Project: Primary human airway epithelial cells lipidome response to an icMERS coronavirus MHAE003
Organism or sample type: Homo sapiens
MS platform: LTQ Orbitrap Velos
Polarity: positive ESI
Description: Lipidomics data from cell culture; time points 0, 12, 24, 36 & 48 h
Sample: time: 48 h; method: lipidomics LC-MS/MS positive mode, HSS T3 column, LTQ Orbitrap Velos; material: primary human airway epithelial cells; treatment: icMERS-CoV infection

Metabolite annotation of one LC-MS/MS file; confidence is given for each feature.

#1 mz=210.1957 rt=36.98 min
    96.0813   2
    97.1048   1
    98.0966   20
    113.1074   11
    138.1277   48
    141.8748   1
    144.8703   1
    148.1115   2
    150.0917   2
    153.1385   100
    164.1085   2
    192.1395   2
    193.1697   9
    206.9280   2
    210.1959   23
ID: Likely formula C12H23N3 ([M+H]+, ion C12H24N3+).
Peak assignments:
  m/z 98.0966 C6H12N+
  m/z 113.1074 C6H13N2+ loss of C6H11N
  m/z 138.1277 C9H16N+ loss of C3H8N2
  m/z 153.1385 C9H17N2+ loss of C3H7N
  m/z 193.1697 C12H21N2+ loss of NH3
  m/z 210.1959 precursor

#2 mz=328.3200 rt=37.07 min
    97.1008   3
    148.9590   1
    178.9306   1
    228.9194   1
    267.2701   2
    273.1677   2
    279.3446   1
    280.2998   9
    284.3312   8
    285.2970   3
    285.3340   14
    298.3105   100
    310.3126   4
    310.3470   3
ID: Likely formula C20H41NO2 ([M+H]+, ion C20H42NO2+).
Structure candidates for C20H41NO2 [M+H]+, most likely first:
  NAE 18:0, CCCCCCCCCCCCCCCCCC(=O)NCCO, p=23%
  N,N-Dimethylsphingosine, CCCCCCCCCCCCCC=CC(O)C(CO)N(C)C, p=3%
  other, p=74%
Peak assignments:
  m/z 280.2998 C19H38N+ loss of CH4O2
  m/z 284.3312 C19H42N+ loss of CO2
  m/z 298.3105 C19H40NO+ loss of CH2O

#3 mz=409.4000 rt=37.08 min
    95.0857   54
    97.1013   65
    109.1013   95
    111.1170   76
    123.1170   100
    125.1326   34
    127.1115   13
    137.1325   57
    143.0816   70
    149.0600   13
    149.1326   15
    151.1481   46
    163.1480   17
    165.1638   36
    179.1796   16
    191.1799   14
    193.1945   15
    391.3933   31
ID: Likely formula C27H52O2 ([M+H]+, ion C27H53O2+).
Peak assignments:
  m/z 95.0857 C7H11+
  m/z 97.1013 C7H13+
  m/z 109.1013 C8H13+
  m/z 111.1170 C8H15+
  m/z 123.1170 C9H15+
  m/z 125.1326 C9H17+
  m/z 127.1115 C8H15O+
  m/z 137.1325 C10H17+
  m/z 149.1326 C11H17+
  m/z 151.1481 C11H19+
  m/z 163.1480 C12H19+
  m/z 165.1638 C12H21+
  m/z 179.1796 C13H23+
  m/z 191.1799 C14H23+
  m/z 193.1945 C14H25+
  m/z 391.3933 C27H51O+ loss of H2O

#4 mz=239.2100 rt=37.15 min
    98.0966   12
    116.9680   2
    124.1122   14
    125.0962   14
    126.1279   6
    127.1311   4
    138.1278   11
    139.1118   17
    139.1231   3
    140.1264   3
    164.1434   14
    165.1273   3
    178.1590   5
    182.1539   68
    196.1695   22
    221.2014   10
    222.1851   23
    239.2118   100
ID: Ion formula C14H27N2O+; adduct and structure open.
Peak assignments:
  m/z 98.0966 C6H12N+
  m/z 124.1122 C8H14N+
  m/z 125.0962 C8H13O+
  m/z 126.1279 C8H16N+
  m/z 138.1278 C9H16N+
  m/z 139.1118 C9H15O+
  m/z 139.1231 C8H15N2+
  m/z 164.1434 C11H18N+ loss of C3H9NO
  m/z 165.1273 C11H17O+ loss of C3H10N2
  m/z 178.1590 C12H20N+ loss of C2H7NO
  m/z 182.1539 C11H20NO+ loss of C3H7N
  m/z 196.1695 C12H22NO+ loss of C2H5N
  m/z 221.2014 C14H25N2+ loss of H2O
  m/z 222.1851 C14H24NO+ loss of NH3
  m/z 239.2118 precursor

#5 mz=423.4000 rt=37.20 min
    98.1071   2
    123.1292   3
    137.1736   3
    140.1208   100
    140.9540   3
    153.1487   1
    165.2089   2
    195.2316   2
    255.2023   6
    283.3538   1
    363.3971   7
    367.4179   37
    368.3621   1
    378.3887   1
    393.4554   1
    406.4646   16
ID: Unknown.

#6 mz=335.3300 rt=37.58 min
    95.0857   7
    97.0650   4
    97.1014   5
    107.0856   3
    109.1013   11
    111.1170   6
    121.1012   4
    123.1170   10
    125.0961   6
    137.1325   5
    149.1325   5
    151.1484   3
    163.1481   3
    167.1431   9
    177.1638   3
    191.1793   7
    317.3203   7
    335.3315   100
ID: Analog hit: Lactobacillic acid | CCCCCCC1CC1CCCCCCCCCC(=O)O | [M+H-H2O]+ | delta +56.0626 | +C4H8. (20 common, 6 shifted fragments) That gives C23H43O+. Treat the relationship as a lead only.
Peak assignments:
  m/z 95.0857 C7H11+
  m/z 97.0650 C6H9O+
  m/z 97.1014 C7H13+
  m/z 107.0856 C8H11+
  m/z 109.1013 C8H13+
  m/z 111.1170 C8H15+
  m/z 121.1012 C9H13+
  m/z 123.1170 C9H15+
  m/z 125.0961 C8H13O+
  m/z 137.1325 C10H17+
  m/z 149.1325 C11H17+
  m/z 151.1484 C11H19+
  m/z 163.1481 C12H19+
  m/z 167.1431 C11H19O+
  m/z 177.1638 C13H21+
  m/z 191.1793 C14H23+
  m/z 317.3203 C23H41+ loss of H2O
  m/z 335.3315 precursor

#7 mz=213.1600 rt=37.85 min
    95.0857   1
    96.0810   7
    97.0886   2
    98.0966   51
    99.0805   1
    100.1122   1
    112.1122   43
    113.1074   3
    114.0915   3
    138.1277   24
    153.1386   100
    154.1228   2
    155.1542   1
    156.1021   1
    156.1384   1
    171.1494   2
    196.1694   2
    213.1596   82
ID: Likely formula C11H20N2O2 ([M+H]+, ion C11H21N2O2+).
Peak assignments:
  m/z 96.0810 C6H10N+
  m/z 98.0966 C6H12N+
  m/z 112.1122 C7H14N+
  m/z 138.1277 C9H16N+ loss of C2H5NO2
  m/z 153.1386 C9H17N2+ loss of C2H4O2
  m/z 213.1596 precursor

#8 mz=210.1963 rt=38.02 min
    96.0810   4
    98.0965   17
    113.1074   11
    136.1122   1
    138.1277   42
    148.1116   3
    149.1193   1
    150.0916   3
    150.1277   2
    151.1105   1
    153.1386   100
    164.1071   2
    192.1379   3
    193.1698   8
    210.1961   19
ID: Likely formula C12H23N3 ([M+H]+, ion C12H24N3+).
Peak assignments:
  m/z 98.0965 C6H12N+
  m/z 113.1074 C6H13N2+ loss of C6H11N
  m/z 138.1277 C9H16N+ loss of C3H8N2
  m/z 153.1386 C9H17N2+ loss of C3H7N
  m/z 193.1698 C12H21N2+ loss of NH3
  m/z 210.1961 precursor

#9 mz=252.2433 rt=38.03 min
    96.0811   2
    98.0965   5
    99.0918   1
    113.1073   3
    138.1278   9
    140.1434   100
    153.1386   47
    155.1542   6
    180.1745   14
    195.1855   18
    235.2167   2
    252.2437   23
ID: Likely formula C15H29N3 ([M+H]+, ion C15H30N3+).
Peak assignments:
  m/z 98.0965 C6H12N+
  m/z 138.1278 C9H16N+
  m/z 140.1434 C9H18N+
  m/z 153.1386 C9H17N2+ loss of C6H13N
  m/z 155.1542 C9H19N2+ loss of C6H11N
  m/z 180.1745 C12H22N+ loss of C3H8N2
  m/z 195.1855 C12H23N2+ loss of C3H7N
  m/z 252.2437 precursor

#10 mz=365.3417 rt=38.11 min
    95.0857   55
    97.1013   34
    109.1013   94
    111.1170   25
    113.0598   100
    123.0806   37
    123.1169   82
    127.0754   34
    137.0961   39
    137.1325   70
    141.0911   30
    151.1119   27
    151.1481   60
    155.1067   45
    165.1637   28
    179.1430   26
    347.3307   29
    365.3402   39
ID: Ion formula C24H45O2+; adduct and structure open.
Peak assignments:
  m/z 95.0857 C7H11+
  m/z 97.1013 C7H13+
  m/z 109.1013 C8H13+
  m/z 111.1170 C8H15+
  m/z 113.0598 C6H9O2+
  m/z 123.0806 C8H11O+
  m/z 123.1169 C9H15+
  m/z 127.0754 C7H11O2+
  m/z 137.0961 C9H13O+
  m/z 137.1325 C10H17+
  m/z 141.0911 C8H13O2+
  m/z 151.1119 C10H15O+
  m/z 151.1481 C11H19+
  m/z 155.1067 C9H15O2+
  m/z 165.1637 C12H21+
  m/z 179.1430 C12H19O+
  m/z 347.3307 C24H43O+ loss of H2O
  m/z 365.3402 precursor

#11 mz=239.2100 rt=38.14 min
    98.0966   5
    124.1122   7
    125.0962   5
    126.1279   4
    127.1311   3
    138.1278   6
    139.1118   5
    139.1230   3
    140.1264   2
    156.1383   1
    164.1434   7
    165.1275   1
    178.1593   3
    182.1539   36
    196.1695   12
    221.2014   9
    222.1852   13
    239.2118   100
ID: Ion formula C14H27N2O+; adduct and structure open.
Peak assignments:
  m/z 98.0966 C6H12N+
  m/z 124.1122 C8H14N+
  m/z 125.0962 C8H13O+
  m/z 126.1279 C8H16N+
  m/z 138.1278 C9H16N+
  m/z 139.1118 C9H15O+
  m/z 139.1230 C8H15N2+
  m/z 164.1434 C11H18N+ loss of C3H9NO
  m/z 178.1593 C12H20N+ loss of C2H7NO
  m/z 182.1539 C11H20NO+ loss of C3H7N
  m/z 196.1695 C12H22NO+ loss of C2H5N
  m/z 221.2014 C14H25N2+ loss of H2O
  m/z 222.1852 C14H24NO+ loss of NH3
  m/z 239.2118 precursor

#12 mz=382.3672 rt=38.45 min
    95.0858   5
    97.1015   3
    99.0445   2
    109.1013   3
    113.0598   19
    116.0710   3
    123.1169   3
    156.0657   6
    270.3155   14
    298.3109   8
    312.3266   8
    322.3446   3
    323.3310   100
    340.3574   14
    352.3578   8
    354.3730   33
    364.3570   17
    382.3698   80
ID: Likely formula C24H47NO2 ([M+H]+, ion C24H48NO2+).
Peak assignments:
  m/z 95.0858 C7H11+
  m/z 113.0598 C6H9O2+
  m/z 270.3155 C18H40N+
  m/z 298.3109 C19H40NO+ loss of C5H8O
  m/z 312.3266 C20H42NO+ loss of C4H6O
  m/z 323.3310 C22H43O+ loss of C2H5NO
  m/z 340.3574 C22H46NO+ loss of C2H2O
  m/z 352.3578 C23H46NO+ loss of CH2O
  m/z 354.3730 C23H48NO+ loss of CO
  m/z 364.3570 C24H46NO+ loss of H2O
  m/z 382.3698 precursor

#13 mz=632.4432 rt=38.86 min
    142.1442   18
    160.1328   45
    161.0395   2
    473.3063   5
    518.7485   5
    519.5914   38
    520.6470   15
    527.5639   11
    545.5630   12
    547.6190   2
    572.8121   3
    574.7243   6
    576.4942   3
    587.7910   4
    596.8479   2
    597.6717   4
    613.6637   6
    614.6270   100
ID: No annotation.

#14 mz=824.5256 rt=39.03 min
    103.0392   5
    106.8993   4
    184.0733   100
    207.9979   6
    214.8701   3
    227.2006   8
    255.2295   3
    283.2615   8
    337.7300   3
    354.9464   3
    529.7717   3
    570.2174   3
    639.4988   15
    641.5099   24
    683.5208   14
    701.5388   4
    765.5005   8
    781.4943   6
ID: Lipid: PC 40:11 (C48H74NO8P, [M+H]+).
Peak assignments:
  m/z 103.0392 C4H7O3+
  m/z 184.0733 C5H15NO4P+
  m/z 227.2006 C14H27O2+
  m/z 283.2615 C18H35O2+

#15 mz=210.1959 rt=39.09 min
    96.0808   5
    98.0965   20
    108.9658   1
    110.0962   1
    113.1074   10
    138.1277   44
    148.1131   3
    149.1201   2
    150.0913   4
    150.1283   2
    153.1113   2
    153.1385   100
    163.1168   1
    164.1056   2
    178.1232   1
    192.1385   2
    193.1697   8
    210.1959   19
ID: Likely formula C12H23N3 ([M+H]+, ion C12H24N3+).
Peak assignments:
  m/z 96.0808 C6H10N+
  m/z 98.0965 C6H12N+
  m/z 113.1074 C6H13N2+ loss of C6H11N
  m/z 138.1277 C9H16N+ loss of C3H8N2
  m/z 153.1385 C9H17N2+ loss of C3H7N
  m/z 193.1697 C12H21N2+ loss of NH3
  m/z 210.1959 precursor

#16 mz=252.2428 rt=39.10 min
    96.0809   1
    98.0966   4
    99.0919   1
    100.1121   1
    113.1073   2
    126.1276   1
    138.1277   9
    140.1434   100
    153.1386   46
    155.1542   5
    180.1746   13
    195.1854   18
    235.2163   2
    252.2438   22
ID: Likely formula C15H29N3 ([M+H]+, ion C15H30N3+).
Peak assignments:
  m/z 98.0966 C6H12N+
  m/z 138.1277 C9H16N+
  m/z 140.1434 C9H18N+
  m/z 153.1386 C9H17N2+ loss of C6H13N
  m/z 155.1542 C9H19N2+ loss of C6H11N
  m/z 180.1746 C12H22N+ loss of C3H8N2
  m/z 195.1854 C12H23N2+ loss of C3H7N
  m/z 252.2438 precursor

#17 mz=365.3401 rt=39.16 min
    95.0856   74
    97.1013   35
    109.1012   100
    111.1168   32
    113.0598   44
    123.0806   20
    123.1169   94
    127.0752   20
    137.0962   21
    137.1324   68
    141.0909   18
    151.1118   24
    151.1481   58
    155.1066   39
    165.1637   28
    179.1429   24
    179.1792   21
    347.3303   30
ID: Ion formula C24H45O2+; adduct and structure open.
Peak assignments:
  m/z 95.0856 C7H11+
  m/z 97.1013 C7H13+
  m/z 109.1012 C8H13+
  m/z 111.1168 C8H15+
  m/z 113.0598 C6H9O2+
  m/z 123.0806 C8H11O+
  m/z 123.1169 C9H15+
  m/z 127.0752 C7H11O2+
  m/z 137.0962 C9H13O+
  m/z 137.1324 C10H17+
  m/z 141.0909 C8H13O2+
  m/z 151.1118 C10H15O+
  m/z 151.1481 C11H19+
  m/z 155.1066 C9H15O2+
  m/z 165.1637 C12H21+
  m/z 179.1429 C12H19O+
  m/z 179.1792 C13H23+
  m/z 347.3303 C24H43O+ loss of H2O

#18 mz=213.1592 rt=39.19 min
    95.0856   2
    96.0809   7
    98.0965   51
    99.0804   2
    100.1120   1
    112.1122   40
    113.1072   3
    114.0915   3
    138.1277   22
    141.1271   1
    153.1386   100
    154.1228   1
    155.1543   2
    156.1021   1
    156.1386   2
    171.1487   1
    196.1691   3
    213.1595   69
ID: Likely formula C11H20N2O2 ([M+H]+, ion C11H21N2O2+).
Peak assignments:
  m/z 96.0809 C6H10N+
  m/z 98.0965 C6H12N+
  m/z 112.1122 C7H14N+
  m/z 138.1277 C9H16N+ loss of C2H5NO2
  m/z 153.1386 C9H17N2+ loss of C2H4O2
  m/z 213.1595 precursor

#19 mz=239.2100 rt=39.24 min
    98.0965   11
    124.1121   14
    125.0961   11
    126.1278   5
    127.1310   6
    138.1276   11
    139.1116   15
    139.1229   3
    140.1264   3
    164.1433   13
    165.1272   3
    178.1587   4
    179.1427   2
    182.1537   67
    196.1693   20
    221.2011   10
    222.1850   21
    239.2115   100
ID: Ion formula C14H27N2O+; adduct and structure open.
Peak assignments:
  m/z 98.0965 C6H12N+
  m/z 124.1121 C8H14N+
  m/z 125.0961 C8H13O+
  m/z 126.1278 C8H16N+
  m/z 138.1276 C9H16N+
  m/z 139.1116 C9H15O+
  m/z 139.1229 C8H15N2+
  m/z 164.1433 C11H18N+ loss of C3H9NO
  m/z 165.1272 C11H17O+ loss of C3H10N2
  m/z 178.1587 C12H20N+ loss of C2H7NO
  m/z 182.1537 C11H20NO+ loss of C3H7N
  m/z 196.1693 C12H22NO+ loss of C2H5N
  m/z 221.2011 C14H25N2+ loss of H2O
  m/z 222.1850 C14H24NO+ loss of NH3
  m/z 239.2115 precursor

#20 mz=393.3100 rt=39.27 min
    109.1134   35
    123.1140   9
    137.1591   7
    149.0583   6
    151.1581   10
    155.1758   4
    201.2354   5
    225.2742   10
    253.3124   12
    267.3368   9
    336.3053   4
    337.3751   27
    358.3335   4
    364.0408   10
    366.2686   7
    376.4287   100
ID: Unassigned.
